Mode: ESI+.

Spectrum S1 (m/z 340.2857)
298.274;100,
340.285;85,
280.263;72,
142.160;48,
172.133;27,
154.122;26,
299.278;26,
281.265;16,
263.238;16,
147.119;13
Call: Composition C20H38NO3+; not identified further. Confidence 0.99. Eluted at 7.9 min.
Fragment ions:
- 340.285 = C20H38NO3+ precursor
- 298.274 = C18H36NO2+ loss of C2H2O
- 280.263 = C18H34NO+ loss of C2H4O2
- 263.238 = C18H31O+ loss of C2H7NO2
- 172.133 = C9H18NO2+
- 154.122 = C9H16NO+
- 142.160 = C9H20N+

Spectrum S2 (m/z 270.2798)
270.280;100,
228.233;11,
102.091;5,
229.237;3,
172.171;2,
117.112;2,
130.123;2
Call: C17H36NO+; most likely C17H35NO as [M+H]+. No structure assigned. Class: Fatty Acyls. Confidence 0.92. Eluted at 8.6 min.
Fragment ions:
- 270.280 = C17H36NO+ precursor
- 228.233 = C14H30NO+ loss of C3H6
- 130.123 = C7H16NO+
- 102.091 = C5H12NO+

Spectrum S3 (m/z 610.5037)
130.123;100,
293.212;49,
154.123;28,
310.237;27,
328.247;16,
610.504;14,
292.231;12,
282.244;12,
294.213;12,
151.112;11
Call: Best ion formula, uncertain: C36H68NO6+. Confidence 0.84. Eluted at 8.7 min.
Fragment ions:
- 610.504 = C36H68NO6+ precursor
- 310.237 = C18H32NO3+
- 293.212 = C18H29O3+
- 282.244 = C17H32NO2+
- 154.123 = C9H16NO+
- 151.112 = C10H15O+
- 130.123 = C7H16NO+

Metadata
Source given for the study: food metagenome
MS platform: maXis
This injection: method: C18 reverse phase, positive ESI, maXis Impact HD; extract: ethanol-water; material: food
Dataset: GFOP - Food - Plate1-26;28
Tags: Food, Global FoodOmics, GFOP, Beverage
